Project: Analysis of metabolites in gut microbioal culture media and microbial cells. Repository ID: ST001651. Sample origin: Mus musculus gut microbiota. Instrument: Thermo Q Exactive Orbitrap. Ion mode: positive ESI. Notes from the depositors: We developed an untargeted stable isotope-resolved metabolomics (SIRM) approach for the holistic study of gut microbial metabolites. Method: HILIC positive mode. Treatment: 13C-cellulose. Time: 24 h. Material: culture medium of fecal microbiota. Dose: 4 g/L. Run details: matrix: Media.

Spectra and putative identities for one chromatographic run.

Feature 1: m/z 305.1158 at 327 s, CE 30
msms = [(86.097, 7, "C5H12N+"), (100.022, 7, "C4H6NS+"), (116.071, 4), (123.079, 4), (124.076, 11, "C7H10NO+ loss of C5H11NO4S"), (132.102, 5, "C6H14NO2+ loss of C6H7NO3S"), (146.027, 100, "C5H8NO2S+ loss of C7H13NO3"), (147.030, 5), (180.102, 51, "C10H14NO2+ loss of C2H7NO3S"), (181.105, 10), (259.110, 3), (305.116, 4, "precursor")]
Call: Ion C12H21N2O5S+, likely [M+H]+ of C12H20N2O5S; structure open. Class: Carboxylic acids and derivatives. (p = 0.94)

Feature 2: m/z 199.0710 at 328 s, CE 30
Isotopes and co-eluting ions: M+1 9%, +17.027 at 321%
msms = [(56.050, 10, "C3H6N+ loss of C5H5NO4"), (85.040, 16, "C3H5N2O+ loss of C5H6O3"), (86.097, 6), (98.024, 13, "C4H4NO2+ loss of C4H7NO2"), (101.071, 11, "C4H9N2O+ loss of C4H2O3"), (110.071, 5), (111.055, 8, "C5H7N2O+ loss of C3H4O3"), (113.035, 7, "C4H5N2O2+ loss of C4H6O2"), (125.035, 95, "C5H5N2O2+ loss of C3H6O2"), (125.071, 5, "C6H9N2O+ loss of C2H2O3"), (129.066, 36, "C5H9N2O2+ loss of C3H2O2"), (139.050, 24, "C6H7N2O2+ loss of C2H4O2"), (153.066, 10, "C7H9N2O2+ loss of CH2O2"), (154.159, 20), (157.061, 28, "C6H9N2O3+ loss of C2H2O"), (181.060, 100, "C8H9N2O3+ loss of H2O"), (182.064, 9), (199.071, 35, "precursor")]
Call: Composition C8H11N2O4+; not identified further. (p = 0.99)

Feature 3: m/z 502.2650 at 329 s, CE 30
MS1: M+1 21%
msms = [(70.066, 15, "C4H8N+"), (72.081, 60, "C4H10N+"), (84.081, 20, "C5H10N+"), (86.097, 14, "C5H12N+"), (116.071, 100, "C5H10NO2+"), (120.081, 40, "C8H10N+"), (129.102, 44, "C6H13N2O+"), (132.102, 18, "C6H14NO2+"), (222.123, 31, "C11H16N3O2+"), (231.149, 16, "C14H19N2O+"), (240.134, 52, "C11H18N3O3+"), (263.138, 35, "C14H19N2O3+"), (268.092, 25, "C11H14N3O5+"), (304.165, 13, "C16H22N3O3+ loss of C9H14N2O3"), (359.207, 21, "C19H27N4O3+ loss of C6H9NO3"), (369.191, 40, "C20H25N4O3+ loss of C5H11NO3"), (387.202, 57, "C20H27N4O4+ loss of C5H9NO2"), (388.205, 16)]
Call: Ion C25H36N5O6+, likely [M+H]+ of C25H35N5O6; structure open. (p = 0.92).
Chance of each structure for C25H35N5O6 [M+H]+: NCCCCC(NC(=O)C1CCC(=O)N1)C(=O)NC(Cc1ccccc1)C(=O)N1CCCC1C(=O)O (in silico): 0.20 | none of these: 0.80

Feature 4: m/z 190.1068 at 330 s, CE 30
msms = [(84.081, 14, "C5H10N+ loss of C3H6O4"), (88.040, 10, "C3H6NO2+ loss of C5H10O2"), (98.097, 9, "C6H12N+ loss of C2H4O4"), (100.022, 7), (112.076, 3), (116.071, 8, "C5H10NO2+ loss of C3H6O2"), (126.091, 26, "C7H12NO+ loss of CH2O2 + H2O"), (127.095, 3), (128.098, 27), (130.050, 5, "C5H8NO3+ loss of C3H8O"), (130.086, 6, "C6H12NO2+ loss of C2H4O2"), (143.081, 4), (143.118, 4), (144.102, 100, "C7H14NO2+ loss of CH2O2"), (145.105, 8), (146.027, 75), (190.107, 9, "precursor")]
Call: Composition C8H16NO4+; not identified further. Class: Carboxylic acids and derivatives. (p = 1.00)

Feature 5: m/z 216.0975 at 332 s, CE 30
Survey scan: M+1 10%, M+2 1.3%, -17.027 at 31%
msms = [(125.035, 13, "C5H5N2O2+ loss of C3H9NO2"), (129.066, 7, "C5H9N2O2+ loss of C3H5NO2"), (141.000, 8), (155.045, 7, "C6H7N2O3+ loss of C2H7NO"), (157.061, 15, "C6H9N2O3+ loss of C2H5NO"), (158.027, 4), (181.061, 39, "C8H9N2O3+ loss of H2O + NH3"), (182.064, 4), (199.071, 100, "C8H11N2O4+ loss of NH3"), (200.075, 10), (214.081, 16)]
Call: Composition C8H14N3O4+; not identified further. (p = 0.97)

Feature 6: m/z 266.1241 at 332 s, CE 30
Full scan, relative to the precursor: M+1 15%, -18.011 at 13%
msms = [(110.071, 26, "C5H8N3+ loss of C6H8N2O3"), (164.056, 6, "C6H6N5O+ loss of C5H10O2"), (166.061, 8, "C7H8N3O2+ loss of C4H8N2O"), (176.082, 15, "C9H10N3O+ loss of C2H6N2O2"), (204.076, 8, "C10H10N3O2+ loss of CH6N2O"), (220.119, 12, "C10H14N5O+ loss of CH2O2"), (221.103, 70, "C10H13N4O2+ loss of CH3NO"), (222.107, 7), (231.087, 3), (248.114, 14, "C11H14N5O2+ loss of H2O"), (249.098, 100, "C11H13N4O3+ loss of NH3"), (250.102, 13), (266.124, 10, "precursor")]
Call: Ion C11H16N5O3+, likely [M+H]+ of C11H15N5O3; structure open. (p = 0.93).
Chance of each structure: NC(=O)CCC1NC(=O)C(Cc2cnc[nH]2)NC1=O as [M+H]+ (in silico): 0.19 | glutaminylhistidine, NC(=O)CCC(N)C(=O)NC(Cc1cnc[nH]1)C(=O)O as [M+H-H2O]+: 0.04 | none of these: 0.77

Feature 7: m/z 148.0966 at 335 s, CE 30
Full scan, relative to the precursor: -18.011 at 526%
msms = [(60.082, 11, "C3H10N+ loss of C3H4O3"), (72.081, 25, "C4H10N+ loss of C2H4O3"), (74.024, 100, "C2H4NO2+ loss of C4H10O"), (84.081, 23, "C5H10N+ loss of CH2O2 + H2O"), (85.065, 14, "C5H9O+ loss of CH5NO2"), (87.045, 18, "C4H7O2+ loss of C2H7NO"), (100.022, 23), (101.017, 29), (101.107, 9), (102.037, 19), (102.092, 23, "C5H12NO+ loss of CH2O2"), (103.055, 11), (105.001, 9), (107.049, 8), (130.086, 17, "C6H12NO2+ loss of H2O"), (146.027, 12), (146.117, 37), (148.097, 22, "precursor")]
Call: Composition C6H14NO3+; not identified further. (p = 1.00)

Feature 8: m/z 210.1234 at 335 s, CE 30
msms = [(70.066, 11, "C4H8N+ loss of C6H8N2O2"), (86.097, 9, "C5H12N+ loss of C5H4N2O2"), (87.045, 41, "C4H7O2+ loss of C6H9N3"), (90.092, 30, "C4H12NO+ loss of C6H4N2O"), (95.061, 9, "C5H7N2+ loss of C5H9NO2"), (110.060, 8, "C6H8NO+ loss of C4H8N2O"), (120.012, 8), (122.993, 32), (123.011, 11), (123.092, 33, "C7H11N2+ loss of C3H5NO2"), (132.048, 7), (137.107, 33, "C8H13N2+ loss of C2H3NO2"), (162.091, 17), (164.118, 35, "C9H14N3+ loss of CH2O2"), (166.134, 7, "C9H16N3+ loss of CO2"), (195.076, 8), (208.097, 15), (210.123, 100, "precursor")]
Call: Composition C10H16N3O2+; not identified further. (p = 0.91)

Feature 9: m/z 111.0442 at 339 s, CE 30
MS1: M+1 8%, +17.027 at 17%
msms = [(55.019, 3), (55.055, 78, "C4H7+ loss of C2O2"), (56.058, 4), (65.039, 17, "C5H5+ loss of CH2O2"), (69.034, 20, "C4H5O+ loss of C2H2O"), (82.042, 4), (83.050, 100, "C5H7O+ loss of CO"), (84.053, 6), (95.024, 3), (111.044, 33, "precursor")]
Call: Ion C6H7O2+, likely [M+H]+ of C6H6O2; structure open. (p = 0.95).
Chance of each structure for C6H6O2 [M+H]+: 2-Furanacetaldehyde, O=CCc1ccco1: 0.39 | Hydroquinone, Oc1ccc(O)cc1: 0.05 | Resorcinol, Oc1cccc(O)c1: 0.04 | 2-(furan-3-yl)acetaldehyde, O=CCc1ccoc1: 0.03 | none of these: 0.49

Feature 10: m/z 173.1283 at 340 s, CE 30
msms = [(86.097, 100, "C5H12N+ loss of C3H5NO2"), (87.100, 6), (95.061, 7, "C5H7N2+ loss of C3H10O2"), (115.087, 7, "C5H11N2O+ loss of C3H6O"), (125.071, 4, "C6H9N2O+ loss of C2H8O"), (132.102, 38, "C6H14NO2+ loss of C2H3N"), (133.105, 3), (137.071, 6), (155.081, 10), (171.113, 6)]
Call: Composition C8H17N2O2+; not identified further. Class: Carboxylic acids and derivatives. (p = 0.99)

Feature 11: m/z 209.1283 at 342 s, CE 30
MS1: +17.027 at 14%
msms = [(74.024, 11, "C2H4NO2+ loss of C9H13N"), (87.045, 85, "C4H7O2+ loss of C7H10N2"), (94.066, 54, "C6H8N+ loss of C5H9NO2"), (120.081, 12, "C8H10N+ loss of C3H7NO2"), (123.092, 65, "C7H11N2+ loss of C4H6O2"), (136.076, 35, "C8H10NO+ loss of C3H7NO"), (137.107, 21, "C8H13N2+ loss of C3H4O2"), (145.065, 13, "C10H9O+ loss of CH8N2O"), (146.060, 26, "C9H8NO+ loss of C2H9NO"), (146.993, 12), (150.055, 14, "C8H8NO2+ loss of C3H9N"), (162.091, 100, "C10H12NO+ loss of CH5NO"), (163.094, 14), (164.118, 22), (174.055, 16), (192.065, 34), (207.185, 15), (209.128, 97, "precursor")]
Call: Composition C11H17N2O2+; not identified further. (p = 0.93)

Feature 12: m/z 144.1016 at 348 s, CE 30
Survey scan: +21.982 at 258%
msms = [(70.066, 4), (72.081, 4, "C4H10N+ loss of C3H4O2"), (74.024, 6, "C2H4NO2+ loss of C5H10"), (81.045, 4), (82.049, 7), (84.081, 98, "C5H10N+ loss of C2H4O2"), (85.085, 6), (87.045, 4, "C4H7O2+ loss of C3H7N"), (98.060, 12, "C5H8NO+ loss of C2H6O"), (98.097, 50, "C6H12N+ loss of CH2O2"), (99.092, 9), (100.022, 20), (100.112, 7, "C6H14N+ loss of CO2"), (102.055, 7, "C4H8NO2+ loss of C3H6"), (123.055, 5), (124.059, 51), (142.069, 13), (144.102, 100, "precursor")]
Call: Composition C7H14NO2+; not identified further. (p = 1.00)

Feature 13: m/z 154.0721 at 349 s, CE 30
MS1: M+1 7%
msms = [(109.051, 2, "C4H5N4+ loss of CH3NO"), (126.077, 56), (127.081, 3), (136.062, 19, "C5H6N5+ loss of H2O"), (154.072, 100, "precursor")]
Call: Level 2: C5H7N5O | [M+H]+ | Nc1ncnc(N)c1NC=O

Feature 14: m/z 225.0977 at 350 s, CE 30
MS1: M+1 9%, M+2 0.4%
msms = [(82.053, 2), (110.071, 9, "C5H8N3+ loss of C4H5NO3"), (122.071, 3, "C6H8N3+ loss of C3H5NO3"), (150.066, 2, "C7H8N3O+ loss of C2H5NO2"), (152.082, 7, "C7H10N3O+ loss of C2H3NO2"), (166.061, 6, "C7H8N3O2+ loss of C2H5NO"), (167.092, 12, "C7H11N4O+ loss of C2H2O2"), (178.061, 1, "C8H8N3O2+ loss of CH5NO"), (179.092, 25, "C8H11N4O+ loss of CH2O2"), (180.076, 4, "C8H10N3O2+ loss of CH3NO"), (180.096, 2), (195.087, 20, "C8H11N4O2+ loss of CH2O"), (196.091, 2), (197.103, 14, "C8H13N4O2+ loss of CO"), (207.087, 28, "C9H11N4O2+ loss of H2O"), (208.071, 6, "C9H10N3O3+ loss of NH3"), (208.091, 3), (225.098, 100, "precursor")]
Call: Ion C9H13N4O3+, likely [M+H]+ of C9H12N4O3; structure open. Class: Carboxylic acids and derivatives. (p = 0.97).
Chance of each structure for C9H12N4O3 [M+H]+: O=C1NC(Cc2cnc[nH]2)C(=O)NC1CO (in silico): 0.15 | none of these: 0.85

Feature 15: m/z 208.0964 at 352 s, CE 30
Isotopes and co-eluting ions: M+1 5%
msms = [(74.024, 7, "C2H4NO2+ loss of C9H10O"), (87.045, 7, "C4H7O2+ loss of C7H7NO"), (94.066, 39, "C6H8N+ loss of C5H6O3"), (120.044, 7, "C7H6NO+ loss of C4H8O2"), (120.081, 3), (123.092, 7), (136.076, 26, "C8H10NO+ loss of C3H4O2"), (137.107, 6), (145.065, 12, "C10H9O+ loss of CH5NO2"), (146.060, 19, "C9H8NO+ loss of C2H6O2"), (150.055, 10, "C8H8NO2+ loss of C3H6O"), (162.091, 100, "C10H12NO+ loss of CH2O2"), (163.087, 4), (163.095, 11), (174.055, 12, "C10H8NO2+ loss of CH6O"), (179.092, 15), (192.065, 25, "C10H10NO3+ loss of CH4"), (208.097, 84, "precursor")]
Call: Ion C11H14NO3+, likely [M+H]+ of C11H13NO3; structure open. (p = 0.94)

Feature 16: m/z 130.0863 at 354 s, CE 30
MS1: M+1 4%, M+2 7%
msms = [(69.071, 6, "C5H9+ loss of CH3NO2"), (84.081, 9, "C5H10N+ loss of CH2O2"), (86.097, 100, "C5H12N+ loss of CO2"), (130.086, 3, "precursor")]
Call: Composition C6H12NO2+; not identified further. (p = 1.00)

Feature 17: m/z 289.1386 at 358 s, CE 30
msms = [(70.066, 6, "C4H8N+"), (84.081, 7, "C5H10N+"), (86.097, 6, "C5H12N+"), (102.055, 4, "C4H8NO2+ loss of C8H13NO4"), (129.102, 6, "C6H13N2O+ loss of C6H8O5"), (146.027, 8), (175.086, 8, "C10H11N2O+ loss of C2H10O5"), (189.102, 4, "C11H13N2O+ loss of CH8O5"), (193.097, 6, "C10H13N2O2+ loss of C2H8O4"), (201.069, 4), (211.108, 5, "C10H15N2O3+ loss of C2H6O3"), (212.971, 5), (217.097, 17, "C12H13N2O2+ loss of H8O4"), (235.107, 12, "C12H15N2O3+ loss of 3 H2O"), (253.118, 13, "C12H17N2O4+ loss of 2 H2O"), (271.128, 32, "C12H19N2O5+ loss of H2O"), (272.132, 5), (289.139, 100, "precursor")]
Call: Ion C12H21N2O6+, likely [M+H]+ of C12H20N2O6; structure open. (p = 0.90).
Chance of each structure for C12H20N2O6 [M+H]+: 4-[6-(2,3,4-trihydroxybutyl)pyrazin-2-yl]butane-1,2,3-triol, OCC(O)C(O)Cc1cncc(CC(O)C(O)CO)n1: 0.13 | 1-[5-(3,4-dihydroxybutyl)pyrazin-2-yl]butane-1,2,3,4-tetrol, OCC(O)CCc1cnc(C(O)C(O)C(O)CO)cn1: 0.09 | 4-[5-(2,3,4-trihydroxybutyl)pyrazin-2-yl]butane-1,2,3-triol, OCC(O)C(O)Cc1cnc(CC(O)C(O)CO)cn1 (in silico): 0.06 | 1-[5-(4,4-dihydroxybutyl)pyrazin-2-yl]butane-1,2,3,4-tetrol, OCC(O)C(O)C(O)c1cnc(CCCC(O)O)cn1: 0.03 | none of these: 0.69

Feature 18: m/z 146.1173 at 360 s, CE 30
msms = [(60.082, 26, "C3H10N+ loss of C4H6O2"), (72.081, 23, "C4H10N+ loss of C3H6O2"), (73.065, 4, "C4H9O+ loss of C3H7NO"), (74.024, 32, "C2H4NO2+ loss of C5H12"), (84.081, 7, "C5H10N+ loss of C2H6O2"), (87.045, 43, "C4H7O2+ loss of C3H9N"), (99.092, 12), (100.022, 20), (100.076, 6, "C5H10NO+ loss of C2H6O"), (100.112, 4, "C6H14N+ loss of CH2O2"), (101.017, 11), (102.037, 14), (105.001, 5), (112.112, 5), (129.139, 5), (144.081, 24), (144.102, 5), (146.117, 100, "precursor")]
Call: Composition C7H16NO2+; not identified further. (p = 1.00)

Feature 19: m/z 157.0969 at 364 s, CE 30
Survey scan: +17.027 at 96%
msms = [(53.039, 13, "C4H5+ loss of C3H8N2O2"), (70.066, 23, "C4H8N+ loss of C3H5NO2"), (72.081, 24, "C4H10N+ loss of C3H3NO2"), (85.040, 13, "C3H5N2O+ loss of C4H8O"), (85.076, 11, "C4H9N2+ loss of C3H4O2"), (95.049, 18, "C6H7O+ loss of CH6N2O"), (98.060, 70, "C5H8NO+ loss of C2H5NO"), (111.055, 82, "C5H7N2O+ loss of C2H6O"), (111.092, 14, "C6H11N2+ loss of CH2O2"), (112.076, 23, "C6H10NO+ loss of CH3NO"), (112.112, 15), (113.035, 12, "C4H5N2O2+ loss of C3H8"), (116.071, 100, "C5H10NO2+ loss of C2H3N"), (130.065, 24), (138.018, 12), (141.000, 24), (141.064, 11), (157.097, 90, "precursor")]
Call: Composition C7H13N2O2+; not identified further. (p = 1.00)

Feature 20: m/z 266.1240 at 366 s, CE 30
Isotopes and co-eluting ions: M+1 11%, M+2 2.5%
msms = [(110.071, 26, "C5H8N3+ loss of C6H8N2O3"), (166.061, 9, "C7H8N3O2+ loss of C4H8N2O"), (176.082, 17, "C9H10N3O+ loss of C2H6N2O2"), (204.076, 10, "C10H10N3O2+ loss of CH6N2O"), (220.119, 18, "C10H14N5O+ loss of CH2O2"), (221.103, 72, "C10H13N4O2+ loss of CH3NO"), (222.107, 8), (248.114, 20, "C11H14N5O2+ loss of H2O"), (249.098, 100, "C11H13N4O3+ loss of NH3"), (250.102, 14), (266.124, 14, "precursor")]
Call: Ion C11H16N5O3+, likely [M+H]+ of C11H15N5O3; structure open. Class: Carboxylic acids and derivatives. (p = 0.93).
Chance of each structure: NC(=O)CCC1NC(=O)C(Cc2cnc[nH]2)NC1=O as [M+H]+ (in silico): 0.19 | glutaminylhistidine, NC(=O)CCC(N)C(=O)NC(Cc1cnc[nH]1)C(=O)O as [M+H-H2O]+: 0.04 | none of these: 0.77
